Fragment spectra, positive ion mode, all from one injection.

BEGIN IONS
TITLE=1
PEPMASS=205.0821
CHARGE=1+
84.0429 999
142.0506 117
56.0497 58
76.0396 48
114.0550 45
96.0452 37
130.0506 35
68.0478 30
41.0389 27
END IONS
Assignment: Main product ions: 142.0506 C6H8NO3+, 84.0429 C4H6NO+. [M+H]+ of Glutamylglycine (C7H12N2O5); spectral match. NC(CCC(=O)NCC(=O)O)C(=O)O. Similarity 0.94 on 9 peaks. Observed at 425 s.

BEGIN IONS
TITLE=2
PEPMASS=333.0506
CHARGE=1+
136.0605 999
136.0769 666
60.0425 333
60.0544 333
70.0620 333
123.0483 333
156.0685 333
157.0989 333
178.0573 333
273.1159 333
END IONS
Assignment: C10H18KN2O6S+; most likely C10H18N2O6S as [M+K]+. No structure assigned. This ion alone may not settle the call. Observed at 427 s.

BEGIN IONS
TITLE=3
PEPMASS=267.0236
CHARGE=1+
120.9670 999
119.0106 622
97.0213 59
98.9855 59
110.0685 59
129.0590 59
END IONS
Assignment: Composition C6H13NaO8P+; not identified further. This ion alone may not settle the call. Observed at 431 s.

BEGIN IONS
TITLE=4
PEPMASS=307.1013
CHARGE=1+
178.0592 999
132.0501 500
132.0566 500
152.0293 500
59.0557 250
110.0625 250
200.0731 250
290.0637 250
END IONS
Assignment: C11H16N4NaO5+; most likely C11H16N4O5 as [M+Na]+. No structure assigned. Class: Carboxylic acids and derivatives. This ion alone may not settle the call. Observed at 432 s.

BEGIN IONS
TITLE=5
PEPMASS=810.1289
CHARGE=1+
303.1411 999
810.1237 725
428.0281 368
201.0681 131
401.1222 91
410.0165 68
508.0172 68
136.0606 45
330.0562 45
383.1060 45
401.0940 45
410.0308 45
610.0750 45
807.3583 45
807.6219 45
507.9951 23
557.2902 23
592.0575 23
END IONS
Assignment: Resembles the [M+H]+ spectrum of Propionyl-CoA (CCC(=O)SCCNC(=O)CCNC(=O)C(O)C(C)(C)COP(=O)(O)OP(=O)(O)OCC1OC(n2cnc3c(N)ncnc32)C(O)C1OP(=O)(O)O, m/z 824.1487); the precursor differs by -CH2. 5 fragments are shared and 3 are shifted. Likely C23H38N7O17P3S, observed as [M+H]+. Suggests one CH2 fewer (demethylated form or lower homolog). The scaffold is a hypothesis. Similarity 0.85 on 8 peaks. Observed at 434 s.

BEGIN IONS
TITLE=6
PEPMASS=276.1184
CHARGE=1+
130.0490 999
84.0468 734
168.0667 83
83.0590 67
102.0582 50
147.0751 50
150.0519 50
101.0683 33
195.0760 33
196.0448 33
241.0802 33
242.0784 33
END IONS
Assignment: Losses: C5H7NO3 (pyroglutamic acid) to 147.0751. [M+H]+, C10H17N3O6, NC(=O)CCC(NC(=O)CCC(N)C(=O)O)C(=O)O, gamma-Glutamylglutamine [level 2]. (Carboxylic acids and derivatives). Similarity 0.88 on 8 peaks. Observed at 436 s.

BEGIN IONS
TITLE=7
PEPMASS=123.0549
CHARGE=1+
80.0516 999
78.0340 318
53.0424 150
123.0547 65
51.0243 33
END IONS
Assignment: Neutral losses: CH3NO (formamide (or NH3 + CO)) to 78.0340. C6H6N2O, seen as [M+H]+. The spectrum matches Nicotinamide, C(N)(=O)c1cccnc1 (MSI level 2). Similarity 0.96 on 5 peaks. Observed at 436 s.

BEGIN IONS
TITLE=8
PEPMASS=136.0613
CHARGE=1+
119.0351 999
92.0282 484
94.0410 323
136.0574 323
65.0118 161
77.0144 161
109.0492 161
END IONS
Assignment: Composition C5H6N5+; not identified further. Class: Imidazopyrimidines. Observed at 439 s.

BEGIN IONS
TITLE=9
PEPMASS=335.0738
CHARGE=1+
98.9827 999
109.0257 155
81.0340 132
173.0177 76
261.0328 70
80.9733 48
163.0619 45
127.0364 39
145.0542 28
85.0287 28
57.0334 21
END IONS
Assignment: Fragments: 98.9827 H4O4P+, 81.0340 C5H5O+. C9H20O11P+; most likely C9H19O11P as [M+H]+. No structure assigned. Observed at 439 s.
Ranked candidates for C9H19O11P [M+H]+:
Glycerylphosphoinositol, O=P(O)(OCC(O)CO)OC1C(O)C(O)C(O)C(O)C1O 0.39
O=P(O)(OCC(O)CO)OC1OC(CO)C(O)C(O)C1O 0.04
O=P(O)(OC(CO)CO)OC1C(O)C(O)C(O)C(O)C1O (in silico) 0.03
something else 0.54

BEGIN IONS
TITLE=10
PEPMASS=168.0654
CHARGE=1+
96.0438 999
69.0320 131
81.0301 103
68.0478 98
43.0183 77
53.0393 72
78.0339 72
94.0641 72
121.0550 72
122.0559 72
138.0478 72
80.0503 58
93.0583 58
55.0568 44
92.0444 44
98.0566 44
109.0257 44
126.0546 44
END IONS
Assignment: Assigned ions: 96.0438 C5H6NO+, 69.0320 C4H5O+. Composition C8H10NO3+; not identified further. Observed at 439 s.

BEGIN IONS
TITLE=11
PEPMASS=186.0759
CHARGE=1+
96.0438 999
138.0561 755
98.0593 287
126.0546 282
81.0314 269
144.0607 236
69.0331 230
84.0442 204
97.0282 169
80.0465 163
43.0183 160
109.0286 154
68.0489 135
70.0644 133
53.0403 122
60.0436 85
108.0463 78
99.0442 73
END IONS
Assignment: Fragment formulas: 138.0561 C7H8NO2+, 126.0546 C6H8NO2+, 98.0593 C5H8NO+, 96.0438 C5H6NO+. Composition C8H12NO4+; not identified further. Observed at 440 s.

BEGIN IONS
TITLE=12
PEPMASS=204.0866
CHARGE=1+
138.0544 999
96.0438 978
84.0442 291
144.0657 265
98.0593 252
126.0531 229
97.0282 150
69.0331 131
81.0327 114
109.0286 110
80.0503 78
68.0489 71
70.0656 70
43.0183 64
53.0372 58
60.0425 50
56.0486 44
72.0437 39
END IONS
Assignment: Fragments: 138.0544 C7H8NO2+, 96.0438 C5H6NO+. Composition C8H14NO5+; not identified further. Class: Organooxygen compounds. Observed at 440 s.

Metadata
Species: Homo sapiens
MS platform: ABI Sciex 6600 TripleTOF
Run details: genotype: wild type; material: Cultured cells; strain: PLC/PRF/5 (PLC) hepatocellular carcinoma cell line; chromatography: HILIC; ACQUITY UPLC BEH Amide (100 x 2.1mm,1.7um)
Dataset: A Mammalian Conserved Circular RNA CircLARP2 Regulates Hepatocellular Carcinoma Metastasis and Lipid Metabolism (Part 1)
